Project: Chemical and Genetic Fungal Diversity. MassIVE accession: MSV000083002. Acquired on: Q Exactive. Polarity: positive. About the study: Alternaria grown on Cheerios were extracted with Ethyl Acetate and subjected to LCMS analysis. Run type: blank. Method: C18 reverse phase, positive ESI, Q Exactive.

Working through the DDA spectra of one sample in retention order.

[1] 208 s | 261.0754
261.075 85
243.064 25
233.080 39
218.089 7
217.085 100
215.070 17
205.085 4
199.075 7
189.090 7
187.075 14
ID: Ion formula C14H13O5+; adduct and structure open. Estimated probability 1.00.
Peak assignments: 261.075 precursor | 243.064 C14H11O4+ loss of H2O | 233.080 C13H13O4+ loss of CO | 217.085 C13H13O3+ loss of CO2 | 215.070 C13H11O3+ loss of CH2O2 | 205.085 C12H13O3+ loss of C2O2 | 199.075 C13H11O2+ loss of CH2O3 | 189.090 C12H13O2+ loss of C2O3 | 187.075 C12H11O2+ loss of C2H2O3

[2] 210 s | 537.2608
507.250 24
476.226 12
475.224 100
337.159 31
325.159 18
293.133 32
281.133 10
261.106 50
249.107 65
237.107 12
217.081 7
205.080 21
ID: No confident match or formula.

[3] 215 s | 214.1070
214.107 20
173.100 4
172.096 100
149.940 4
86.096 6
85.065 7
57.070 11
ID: Ion formula C10H16NO4+; adduct and structure open. Estimated probability 1.00.
Peak assignments: 214.107 precursor | 172.096 C8H14NO3+ loss of C2H2O | 86.096 C5H12N+ | 85.065 C5H9O+ | 57.070 C4H9+

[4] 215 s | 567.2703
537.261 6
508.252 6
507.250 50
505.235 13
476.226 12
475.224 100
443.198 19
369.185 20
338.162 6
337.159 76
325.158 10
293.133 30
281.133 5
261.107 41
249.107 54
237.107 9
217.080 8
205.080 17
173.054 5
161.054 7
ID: No annotation.

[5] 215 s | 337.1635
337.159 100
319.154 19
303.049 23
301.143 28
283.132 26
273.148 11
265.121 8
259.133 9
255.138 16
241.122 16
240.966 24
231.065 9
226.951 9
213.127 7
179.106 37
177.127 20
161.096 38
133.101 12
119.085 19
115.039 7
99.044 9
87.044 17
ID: No confident match or formula.

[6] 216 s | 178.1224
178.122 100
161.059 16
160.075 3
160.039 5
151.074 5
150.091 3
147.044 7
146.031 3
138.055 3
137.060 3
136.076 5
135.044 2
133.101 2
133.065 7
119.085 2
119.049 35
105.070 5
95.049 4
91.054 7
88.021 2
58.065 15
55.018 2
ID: Ion formula C11H16NO+; adduct and structure open. Estimated probability 0.96.
Chance of each structure for C11H16NO [M]+: (2-formylphenyl)methyl-trimethylazanium, C[N+](C)(C)Cc1ccccc1C=O (25%) | trimethyl(phenacyl)azanium, C[N+](C)(C)CC(=O)c1ccccc1 (4%) | (3-formylphenyl)methyl-trimethylazanium, C[N+](C)(C)Cc1cccc(C=O)c1 (3%) | something else (68%)
Peak assignments: 178.122 precursor | 150.091 C9H12NO+ loss of C2H4 | 136.076 C8H10NO+ loss of C3H6 | 133.101 C10H13+ loss of CH3NO | 133.065 C9H9O+ loss of C2H7N | 119.085 C9H11+ loss of C2H5NO | 119.049 C8H7O+ loss of C3H9N | 105.070 C8H9+ loss of C3H7NO | 95.049 C6H7O+ loss of C5H9N | 91.054 C7H7+ loss of C4H9NO | 58.065 C3H8N+ | 55.018 C3H3O+

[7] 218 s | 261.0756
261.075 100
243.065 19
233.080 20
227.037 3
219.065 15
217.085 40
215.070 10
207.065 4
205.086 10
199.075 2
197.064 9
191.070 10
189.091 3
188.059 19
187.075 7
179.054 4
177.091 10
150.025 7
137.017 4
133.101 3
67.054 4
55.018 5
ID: Ion formula C14H13O5+; adduct and structure open. Estimated probability 0.98.
Peak assignments: 261.075 precursor | 243.065 C14H11O4+ loss of H2O | 233.080 C13H13O4+ loss of CO | 219.065 C12H11O4+ loss of C2H2O | 217.085 C13H13O3+ loss of CO2 | 215.070 C13H11O3+ loss of CH2O2 | 207.065 C11H11O4+ loss of C3H2O | 205.086 C12H13O3+ loss of C2O2 | 199.075 C13H11O2+ loss of CH2O3 | 191.070 C11H11O3+ loss of C3H2O2 | 189.091 C12H13O2+ loss of C2O3 | 187.075 C12H11O2+ loss of C2H2O3 | 177.091 C11H13O2+ loss of C3O3 | 67.054 C5H7+ | 55.018 C3H3O+

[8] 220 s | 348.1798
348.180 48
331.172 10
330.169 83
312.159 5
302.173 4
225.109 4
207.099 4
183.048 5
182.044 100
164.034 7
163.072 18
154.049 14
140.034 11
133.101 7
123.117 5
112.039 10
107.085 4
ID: C19H26NO5+; most likely C19H25NO5 as [M+H]+. No structure assigned. Estimated probability 0.98.
Peak assignments: 348.180 precursor | 330.169 C19H24NO4+ loss of H2O | 312.159 C19H22NO3+ loss of 2 H2O | 182.044 C8H8NO4+ | 164.034 C8H6NO3+ | 154.049 C7H8NO3+ | 140.034 C6H6NO3+ | 133.101 C10H13+ | 123.117 C9H15+ | 112.039 C5H6NO2+ | 107.085 C8H11+

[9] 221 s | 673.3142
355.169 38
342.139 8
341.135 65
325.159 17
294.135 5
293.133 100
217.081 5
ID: Unassigned.

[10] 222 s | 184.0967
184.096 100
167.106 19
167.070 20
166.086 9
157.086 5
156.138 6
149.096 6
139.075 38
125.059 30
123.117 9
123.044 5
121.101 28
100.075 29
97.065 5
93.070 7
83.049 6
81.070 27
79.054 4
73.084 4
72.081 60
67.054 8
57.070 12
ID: Ion formula C9H14NO3+; adduct and structure open. Estimated probability 1.00.
Peak assignments: 184.096 precursor | 167.070 C9H11O3+ loss of NH3 | 166.086 C9H12NO2+ loss of H2O | 157.086 C8H13O3+ loss of HCN | 139.075 C8H11O2+ loss of CH3NO | 125.059 C7H9O2+ loss of C2H5NO | 123.044 C7H7O2+ loss of C2H7NO | 100.075 C5H10NO+ loss of C4H4O2 | 97.065 C6H9O+ loss of C3H5NO2 | 93.070 C7H9+ loss of C2H5NO3 | 83.049 C5H7O+ | 81.070 C6H9+ | 79.054 C6H7+ | 72.081 C4H10N+ | 67.054 C5H7+ | 57.070 C4H9+

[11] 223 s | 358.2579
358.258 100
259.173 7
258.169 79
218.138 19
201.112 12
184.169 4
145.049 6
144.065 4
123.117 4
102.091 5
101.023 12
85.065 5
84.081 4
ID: C19H36NO5+; most likely C19H35NO5 as [M+H]+. No structure assigned. Estimated probability 0.99.
Chance of each structure for C19H35NO5 [M+H]+: CCCCOC(=O)CCC(=O)OCCN1C(C)(C)CC(O)CC1(C)C (in silico) (20%) | CC(C)COC(=O)CCC(=O)OCCN1C(C)(C)CC(O)CC1(C)C (in silico) (3%) | something else (77%)
Peak assignments: 358.258 precursor | 258.169 C13H24NO4+ | 218.138 C10H20NO4+ | 201.112 C10H17O4+ | 184.169 C11H22NO+ | 145.049 C6H9O4+ | 144.065 C6H10NO3+ | 123.117 C9H15+ | 102.091 C5H12NO+ | 101.023 C4H5O3+ | 85.065 C5H9O+ | 84.081 C5H10N+

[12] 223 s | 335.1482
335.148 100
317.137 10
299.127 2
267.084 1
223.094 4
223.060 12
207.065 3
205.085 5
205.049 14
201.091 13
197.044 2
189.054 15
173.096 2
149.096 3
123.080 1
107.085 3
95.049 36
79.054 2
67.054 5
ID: C18H23O6+; most likely C18H22O6 as [M+H]+. No structure assigned. Estimated probability 0.80.
Peak assignments: 335.148 precursor | 317.137 C18H21O5+ loss of H2O | 299.127 C18H19O4+ loss of 2 H2O | 223.060 C11H11O5+ | 207.065 C11H11O4+ | 205.085 C12H13O3+ | 205.049 C11H9O4+ | 201.091 C13H13O2+ | 197.044 C9H9O5+ | 189.054 C11H9O3+ | 173.096 C12H13O+ | 149.096 C10H13O+ | 123.080 C8H11O+ | 107.085 C8H11+ | 95.049 C6H7O+ | 79.054 C6H7+ | 67.054 C5H7+
